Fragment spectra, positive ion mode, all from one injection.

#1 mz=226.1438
strong (>30%): 166.123 [C10H16NO+ (C2H4O2 lost)]
medium (5-30%): 208.133 [C12H18NO2+ (H2O lost)] 226.144 [precursor] 57.070 [C4H9+ (C8H11NO3 lost)] 168.102 [C9H14NO2+ (C3H6O lost)] 167.126
weak (<5%): 91.054 [C7H7+ (C5H13NO3 lost)] 95.086 107.086 81.070 173.132 209.136 150.091 67.055
Identity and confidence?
Composition C12H20NO3+; not identified further. tR 3.5 min.

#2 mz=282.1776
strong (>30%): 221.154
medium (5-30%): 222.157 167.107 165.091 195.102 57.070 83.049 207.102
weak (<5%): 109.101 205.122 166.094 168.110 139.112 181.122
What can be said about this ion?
Not annotated. tR 3.5 min.

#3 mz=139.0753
strong (>30%): 111.044 [C6H7O2+ (C2H4 lost)] 56.965
medium (5-30%): 139.076 [precursor] 121.040 110.036
weak (<5%): 112.047 74.097 65.039 116.972 97.991 83.049 93.070 98.984 116.002
Best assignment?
Ion C8H11O2+, likely [M+H]+ of C8H10O2; structure open. tR 3.5 min.
Chance of each structure for C8H10O2 [M+H]+: 4-Ethoxyphenol, CCOc1ccc(O)cc1: 0.21 | 4-Ethylcatechol, CCc1ccc(O)c(O)c1: 0.08 | 2-ethoxyphenol, CCOc1ccccc1O: 0.03 | none of these: 0.68

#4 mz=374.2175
strong (>30%): 241.107 [C12H17O5+ (C6H15NO2 lost)] 197.081 [C10H13O4+ (C8H19NO3 lost)] 179.107 [C11H15O2+ (C7H17NO5 lost)] 169.086 [C9H13O3+]
medium (5-30%): 137.096 [C9H13O+] 179.070 [C10H11O3+ (C8H21NO4 lost)] 259.118 [C12H19O6+ (C6H13NO lost)] 283.117 109.101 [C8H13+] 57.070 [C4H9+] 213.112 [C11H17O4+ (C7H15NO3 lost)] 177.091 [C11H13O2+ (C7H19NO5 lost)] 301.128 [C14H21O7+ (C4H11N lost)] 223.097
Which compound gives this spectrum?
Ion C18H32NO7+, likely [M+NH4]+ of C18H28O7; structure open. tR 3.7 min.

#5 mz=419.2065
strong (>30%): 209.117 [C12H17O3+] 212.104 [C11H16O4+•] 153.055 [C8H9O3+]
medium (5-30%): 121.101 [C9H13+] 149.096 [C10H13O+] 57.071 [C4H9+] 197.081 [C10H13O4+] 419.203 [precursor] 193.086 [C11H13O3+] 147.080 [C10H11O+] 211.097 [C11H15O4+] 165.091 [C10H13O2+] 167.107 [C10H15O2+] 194.094
Which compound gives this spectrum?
Composition C23H31O7+; not identified further. tR 3.7 min.

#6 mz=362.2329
strong (>30%): 166.123 [C10H16NO+ (C11H16O3 lost)] 123.117 [C9H15+]
medium (5-30%): 178.123 [C11H16NO+ (C10H16O3 lost)] 165.115 [C10H15NO+•] 179.107 [C11H15O2+ (C10H17NO2 lost)] 344.223 [C21H30NO3+ (H2O lost)] 151.112 [C10H15O+] 150.091 [C9H12NO+] 150.128 [C10H16N+]
weak (<5%): 167.126 133.101 [C10H13+] 362.232 [precursor] 57.070 81.070
Identity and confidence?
Ion C21H32NO4+, likely [M+H]+ of C21H31NO4; structure open. tR 3.8 min.

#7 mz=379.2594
strong (>30%): 166.123 [C10H16NO+]
medium (5-30%): 123.117 [C9H15+] 165.115 [C10H15NO+•] 344.223 [C21H30NO3+ (H2O + NH3 lost)] 179.107 [C11H15O2+] 167.126 151.112 [C10H15O+]
weak (<5%): 150.091 57.070 303.159 345.226 81.070 362.233 124.121
Which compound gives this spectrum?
Ion formula probably C21H35N2O4+. Another ion of the same compound would help confirm this. tR 3.8 min.

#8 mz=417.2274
strong (>30%): 343.154 [C20H23O5+ (C4H10O lost)] 193.122 [C12H17O2+]
medium (5-30%): 179.070 [C10H11O3+] 119.086 [C9H11+] 57.070 [C4H9+] 297.148 [C19H21O3+ (C5H12O3 lost)] 325.143 399.217 [C24H31O5+ (H2O lost)] 381.205 [C24H29O4+ (2 H2O lost)] 353.211 [C23H29O3+ (CH2O2 + H2O lost)] 120.089 371.222 [C23H31O4+ (CH2O2 lost)] 269.153 [C18H21O2+ (C6H12O4 lost)] 241.086 [C15H13O3+ (C9H20O3 lost)]
What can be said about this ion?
Composition C24H33O6+; not identified further. tR 3.8 min.

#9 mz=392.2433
strong (>30%): 346.238 [C21H32NO3+ (CH2O2 lost)] 57.070 [C4H9+]
medium (5-30%): 331.190 [C20H27O4+ (C2H7NO lost)] 83.086 [C6H11+] 203.143 [C14H19O+ (C8H15NO4 lost)] 208.097 [C11H14NO3+ (C11H20O2 lost)] 191.070 [C11H11O3+] 231.138 [C15H19O2+ (C7H15NO3 lost)] 259.205 [C18H27O+ (C4H7NO4 lost)] 290.175 [C17H24NO3+ (C5H10O2 lost)] 293.137 [C16H21O5+ (C6H13N lost)] 264.159 [C15H22NO3+ (C7H12O2 lost)] 273.148 [C17H21O3+ (C5H13NO2 lost)] 175.076 [C11H11O2+]
Annotation?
Composition C22H34NO5+; not identified further. tR 3.8 min.

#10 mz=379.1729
strong (>30%): 263.164 [C16H23O3+ (C2H5NaO4 lost)] 221.154 [C14H21O2+ (C4H7NaO5 lost)] 57.070 [C4H9+]
medium (5-30%): 323.110 [C14H20NaO7+ (C4H8 lost)] 207.102 [C12H15O3+ (C6H13NaO4 lost)] 177.091 [C11H13O2+] 166.123 191.107 [C12H15O2+ (C6H13NaO5 lost)] 179.107 [C11H15O2+] 209.117 [C12H17O3+ (C6H11NaO4 lost)]
weak (<5%): 264.168 265.180 [C16H25O3+ (C2H3NaO4 lost)] 247.169 193.086
Best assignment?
Ion C18H28NaO7+, likely [M+Na]+ of C18H28O7; structure open. Another ion of the same compound would help confirm this. tR 3.8 min.

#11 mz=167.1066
strong (>30%): 139.112 [C9H15O+ (CO lost)]
medium (5-30%): 84.960 121.101 [C9H13+ (CH2O2 lost)] 81.070 [C6H9+ (C4H6O2 lost)] 167.107 [precursor] 57.034 [C3H5O+ (C7H10O lost)] 95.086 [C7H11+ (C3H4O2 lost)] 93.070 [C7H9+ (C3H6O2 lost)] 111.080 [C7H11O+ (C3H4O lost)] 97.065 [C6H9O+ (C4H6O lost)] 102.970 140.115
weak (<5%): 69.070 69.034
Annotation?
Composition C10H15O2+; not identified further. tR 3.8 min.

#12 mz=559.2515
strong (>30%): 515.262 [C27H40NaO8+ (CO2 lost)] 559.252 [precursor]
medium (5-30%): 57.070 [C4H9+] 455.241 516.266 513.245 [C27H38NaO8+ (CH2O2 lost)] 285.110 [C15H18NaO4+] 497.251 [C27H38NaO7+ (CH2O3 lost)] 341.172 [C19H26NaO4+]
weak (<5%): 459.197 74.097 179.106 433.260 233.154
Annotation?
Ion C28H40NaO10+, likely [M+Na]+ of C28H40O10; structure open. tR 3.9 min.

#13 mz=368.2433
strong (>30%): 305.174 [C18H25O4+ (C2H9NO lost)]
medium (5-30%): 57.070 [C4H9+] 249.112 197.117 [C11H17O3+ (C9H17NO2 lost)] 221.118 [C13H17O3+ (C7H17NO2 lost)] 127.075 [C7H11O2+] 277.179 [C17H25O3+ (C3H9NO2 lost)] 306.178 323.185 [C18H27O5+ (C2H7N lost)] 179.107 [C11H15O2+ (C9H19NO3 lost)]
weak (<5%): 203.107 287.164 [C18H23O3+ (C2H11NO2 lost)] 263.164 163.076
What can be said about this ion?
Ion C20H34NO5+, likely [M+NH4]+ of C20H30O5; structure open. tR 4.0 min.

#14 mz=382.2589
strong (>30%): 57.070 [C4H9+] 347.222 [C21H31O4+ (H2O + NH3 lost)] 59.061
medium (5-30%): 263.164 [C16H23O3+ (C5H13NO2 lost)] 207.101 [C12H15O3+ (C9H21NO2 lost)] 101.071 291.160 319.190 [C19H27O4+ (C2H9NO lost)] 233.154 [C15H21O2+ (C6H15NO3 lost)] 165.115 [C10H15NO+•] 60.081 245.154 129.052 167.107 [C10H15O2+]
What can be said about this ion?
Composition C21H36NO5+; not identified further. tR 4.0 min.

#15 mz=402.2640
strong (>30%): 314.174 [C19H24NO3+ (C5H12O lost)] 165.091 [C10H13O2+]
medium (5-30%): 57.070 [C4H9+] 402.268 [precursor] 346.202 [C20H28NO4+ (C4H8 lost)] 166.123 [C10H16NO+] 315.178 332.185 [C19H26NO4+ (C5H10 lost)]
weak (<5%): 193.122 [C12H17O2+] 153.091 [C9H13O2+] 370.238 325.201 245.118 273.111
Best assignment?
Ion C24H36NO4+, likely [M+H]+ of C24H35NO4; structure open. tR 4.0 min.

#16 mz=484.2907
strong (>30%): 57.070 [C4H9+] 195.138 [C12H19O2+] 333.170 191.107 [C12H15O2+]
medium (5-30%): 97.065 [C6H9O+] 249.112 [C14H17O4+] 305.174 [C18H25O4+ (C7H17NO4 lost)] 203.107 [C13H15O2+] 193.050 [C10H9O4+] 147.044 [C9H7O2+] 351.181 [C19H27O6+ (C6H15NO2 lost)] 175.112 [C12H15O+] 237.112 [C13H17O4+] 277.107
Identity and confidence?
Ion C25H42NO8+, likely [M+NH4]+ of C25H38O8; structure open. tR 4.0 min.

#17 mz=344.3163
strong (>30%): 97.101 [C7H13+] 83.086 [C6H11+] 69.070 [C5H9+] 95.086 [C7H11+] 81.070 [C6H9+] 57.070 [C4H9+] 246.086 111.117 [C8H15+] 291.268 [C20H35O+ (2 H2O + NH3 lost)] 109.101 [C8H13+] 273.258 [C20H33+ (H9NO3 lost)] 71.086 [C5H11+] 67.055 [C5H7+]
medium (5-30%): 55.055 [C4H7+]
Annotation?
Composition C20H42NO3+; not identified further. Likely class: Fatty Acyls. tR 4.1 min.

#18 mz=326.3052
strong (>30%): 57.070 [C4H9+] 97.101 [C7H13+] 83.086 [C6H11+] 69.070 [C5H9+] 95.086 [C7H11+] 81.070 [C6H9+] 111.117 [C8H15+]
medium (5-30%): 109.101 [C8H13+] 71.086 [C5H11+] 121.101 [C9H13+] 291.268 [C20H35O+ (H2O + NH3 lost)] 55.055 [C4H7+] 67.055 [C5H7+] 326.306 [precursor]
What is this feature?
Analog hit: FA 18:1 amide | [M+H]+ | delta +44.0262 | +C2H4O. Ion C20H40NO2+, neutral C20H39NO2. The link is tentative. tR 4.1 min.

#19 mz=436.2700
strong (>30%): 289.179 [C18H25O3+ (C6H13NO3 lost)] 57.070 [C4H9+] 205.122 [C13H17O2+]
medium (5-30%): 418.259 [C24H36NO5+ (H2O lost)] 290.183 373.237 [C23H33O4+ (CH5NO2 lost)] 436.271 [precursor]
weak (<5%): 390.265 [C23H36NO4+ (CH2O2 lost)] 166.123 [C10H16NO+] 316.191 [C19H26NO3+ (C5H12O3 lost)] 372.253 334.202 156.033 277.180
Which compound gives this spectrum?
Ion C24H38NO6+, likely [M+H]+ of C24H37NO6; structure open. tR 4.1 min.

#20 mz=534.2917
strong (>30%): 57.070 [C4H9+] 179.107 [C11H15O2+] 253.107 [C13H17O5+] 247.169 [C16H23O2+] 207.102 [C12H15O3+] 337.164 69.070 [C5H9+] 235.097 [C13H15O4+] 355.176 [C18H27O7+ (C7H17NO4 lost)]
medium (5-30%): 265.179 [C16H25O3+] 123.044 [C7H7O2+] 181.122 [C11H17O2+] 113.096 [C7H13O+] 191.107 [C12H15O2+]
What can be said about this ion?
Ion C25H44NO11+, likely [M+NH4]+ of C25H40O11; structure open. Likely class: Carboxylic acids and derivatives. tR 4.1 min.

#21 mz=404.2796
strong (>30%): 369.243 [C24H33O3+ (H2O + NH3 lost)] 313.179 57.070 [C4H9+] 404.280 [precursor]
medium (5-30%): 331.190 [C20H27O4+ (C4H11N lost)] 287.200 [C19H27O2+ (C5H11NO2 lost)] 257.117 370.246 327.232 [C22H31O2+ (C2H7NO2 lost)] 387.253 [C24H35O4+ (NH3 lost)] 275.127 [C16H19O4+ (C8H19N lost)] 205.050 [C11H9O4+ (C13H29N lost)] 348.217 [C20H30NO4+ (C4H8 lost)] 314.183
Identity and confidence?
Composition C24H38NO4+; not identified further. tR 4.1 min.

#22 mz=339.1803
strong (>30%): 339.181 [precursor] 57.070 [C4H9+] 167.107 [C10H15O2+ (C8H12O4 lost)] 277.216 170.118 195.102 [C11H15O3+ (C7H12O3 lost)]
medium (5-30%): 294.242 97.065 [C6H9O+] 181.086 [C10H13O3+ (C8H14O3 lost)] 149.096 [C10H13O+ (C8H14O5 lost)] 241.107 [C12H17O5+ (C6H10O lost)] 155.107 [C9H15O2+ (C9H12O4 lost)] 177.091 [C11H13O2+ (C7H14O4 lost)] 151.112 [C10H15O+ (C8H12O5 lost)]
What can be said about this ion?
Composition C18H27O6+; not identified further. tR 4.2 min.

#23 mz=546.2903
strong (>30%): 57.070 [C4H9+] 451.233 [C24H35O8+ (C2H9NO3 lost)] 529.241
medium (5-30%): 511.254 [C26H39O10+ (H2O + NH3 lost)] 277.144 [C16H21O4+] 235.096 [C13H15O4+] 253.107 [C13H17O5+] 233.191 [C16H25O+] 323.148 [C17H23O6+] 349.168 367.177 [C19H27O7+ (C7H17NO4 lost)] 409.186 452.237 361.203
Annotation?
Ion C26H44NO11+, likely [M+NH4]+ of C26H40O11; structure open. tR 4.2 min.

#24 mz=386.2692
strong (>30%): 330.206 [C20H28NO3+ (C4H8 lost)] 274.144 [C16H20NO3+ (C8H16 lost)] 218.081 [C12H12NO3+ (C12H24 lost)] 57.070 [C4H9+]
medium (5-30%): 386.270 [precursor] 331.210 313.178 313.120
weak (<5%): 275.147 245.117 [C15H17O3+ (C9H19N lost)] 83.049 [C5H7O+] 369.240 312.195 199.112
Which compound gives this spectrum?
Ion C24H36NO3+, likely [M+H]+ of C24H35NO3; structure open. tR 4.2 min.

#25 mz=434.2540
strong (>30%): 57.070 [C4H9+] 313.143 399.217 [C24H31O5+ (H2O + NH3 lost)] 195.138 [C12H19O2+]
medium (5-30%): 109.101 [C8H13+] 315.158 [C19H23O4+ (C5H13NO2 lost)] 167.143 [C11H19O+] 149.133 [C11H17+] 151.148 [C11H19+] 257.081 139.075 [C8H11O2+] 400.220 95.086 [C7H11+] 217.086 [C13H13O3+]
What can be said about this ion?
Ion C24H36NO6+, likely [M+NH4]+ of C24H32O6; structure open. tR 4.2 min.

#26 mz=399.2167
strong (>30%): 57.070 [C4H9+] 313.143 [C19H21O4+ (C5H10O lost)]
medium (5-30%): 109.101 [C8H13+] 257.081 [C15H13O4+ (C9H18O lost)] 195.138 [C12H19O2+] 295.169 [C20H23O2+ (C4H8O3 lost)] 149.133 [C11H17+] 167.143 [C11H19O+] 151.148 [C11H19+] 95.086 [C7H11+] 111.081 [C7H11O+] 139.075 [C8H11O2+] 315.159 [C19H23O4+ (C5H8O lost)] 125.096 [C8H13O+]
Best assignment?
Composition C24H31O5+; not identified further. tR 4.2 min.

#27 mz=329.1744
strong (>30%): 311.164 [C20H23O3+ (H2O lost)] 329.174 [precursor] 255.102 [C16H15O3+ (C4H10O lost)] 57.070 [C4H9+]
medium (5-30%): 237.091 273.112 [C16H17O4+ (C4H8 lost)] 312.167 254.094 97.065 [C6H9O+] 209.096 [C15H13O+ (C5H12O3 lost)] 293.153 [C20H21O2+ (2 H2O lost)] 295.132 [C19H19O3+ (CH6O lost)] 296.139 213.091 [C14H13O2+ (C6H12O2 lost)]
Annotation?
Composition C20H25O4+; not identified further. tR 4.2 min.

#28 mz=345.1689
strong (>30%): 345.168 [precursor] 57.070 [C4H9+] 246.086
medium (5-30%): 327.159 [C20H23O4+ (H2O lost)] 271.096 [C16H15O4+ (C4H10O lost)] 299.163 [C19H23O3+ (CH2O2 lost)] 243.102 [C15H15O3+ (C5H10O2 lost)] 303.158 [C18H23O4+ (C2H2O lost)] 289.106 [C16H17O5+ (C4H8 lost)] 261.112 [C15H17O4+ (C5H8O lost)] 247.095 219.101 [C13H15O3+ (C7H10O2 lost)] 215.107 [C14H15O2+ (C6H10O3 lost)]
weak (<5%): 271.168 [C18H23O2+ (C2H2O3 lost)]
What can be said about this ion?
Ion C20H25O5+, likely [M+H]+ of C20H24O5; structure open. tR 4.2 min.

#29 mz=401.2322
strong (>30%): 57.070 [C4H9+] 297.148 [C19H21O3+ (C5H12O2 lost)] 383.222 [C24H31O4+ (H2O lost)] 167.107 [C10H15O2+]
medium (5-30%): 195.138 [C12H19O2+] 299.163 [C19H23O3+ (C5H10O2 lost)] 401.232 [precursor] 109.101 [C8H13+] 167.143 [C11H19O+] 151.148 [C11H19+] 241.086 [C15H13O3+ (C9H20O2 lost)] 149.133 [C11H17+] 168.110 139.112 [C9H15O+]
What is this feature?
Composition C24H33O5+; not identified further. tR 4.3 min.

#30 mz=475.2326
strong (>30%): 457.222 [C26H33O7+ (H2O lost)] 57.070 [C4H9+] 355.154 [C21H23O5+ (C5H12O3 lost)] 373.165 [C21H25O6+ (C5H10O2 lost)]
medium (5-30%): 245.081 [C14H13O4+] 458.225 263.091 [C14H15O5+] 327.159 [C20H23O4+ (C6H12O4 lost)] 109.065 [C7H9O+] 303.159 [C18H23O4+ (C8H12O4 lost)] 253.180 [C15H25O3+]
weak (<5%): 271.096 [C16H15O4+] 374.168 367.249
Annotation?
C26H35O8+ fits the precursor and fragments; [M+H]+ of C26H34O8. Structure not assigned. tR 4.3 min.

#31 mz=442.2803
strong (>30%): 57.070 [C4H9+] 363.217 [C21H31O5+ (C2H9NO2 lost)] 407.243 [C23H35O6+ (H2O + NH3 lost)]
medium (5-30%): 217.159 [C15H21O+] 233.190 [C16H25O+] 169.050 [C8H9O4+] 345.206 [C21H29O4+ (C2H11NO3 lost)] 335.221 [C20H31O4+ (C3H9NO3 lost)] 199.149 [C15H19+] 193.086 [C11H13O3+] 389.232 [C23H33O5+ (2 H2O + NH3 lost)] 205.123 [C13H17O2+] 221.190 [C15H25O+] 261.149
Best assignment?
Ion C23H40NO7+, likely [M+NH4]+ of C23H36O7; structure open. tR 4.3 min.

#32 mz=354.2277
strong (>30%): 57.070 [C4H9+] 59.061
medium (5-30%): 291.196 [C18H27O3+ (CH5NO2 lost)] 179.107 [C11H15O2+ (C8H17NO3 lost)] 81.070 [C6H9+] 95.086 [C7H11+] 279.160 [C16H23O4+ (C3H9NO lost)] 319.191 [C19H27O4+ (H2O + NH3 lost)] 109.101 [C8H13+] 336.299 67.055 [C5H7+] 83.086 [C6H11+] 209.082 [C11H13O4+ (C8H19NO lost)] 87.056
Identity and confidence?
Ion C19H32NO5+, likely [M+NH4]+ of C19H28O5; structure open. tR 4.3 min.

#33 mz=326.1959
strong (>30%): 309.169 [C17H25O5+ (NH3 lost)] 57.070 [C4H9+]
medium (5-30%): 249.149 [C15H21O3+ (C2H7NO2 lost)] 291.159 [C17H23O4+ (H2O + NH3 lost)] 310.172 223.076 233.036 59.061 253.106 251.071 167.107 [C10H15O2+ (C7H13NO3 lost)] 297.208 153.070 [C12H9+ (C5H19NO5 lost)] 95.085 [C7H11+]
Which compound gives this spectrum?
Ion C17H28NO5+, likely [M+NH4]+ of C17H24O5; structure open. tR 4.3 min.

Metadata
Source given for the study: environmental samples
Instrument: Q Exactive
Preparation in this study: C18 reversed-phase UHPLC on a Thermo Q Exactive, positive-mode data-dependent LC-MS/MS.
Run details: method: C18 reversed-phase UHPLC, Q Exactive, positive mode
Project: EMP 500 Metabolomics
Keywords: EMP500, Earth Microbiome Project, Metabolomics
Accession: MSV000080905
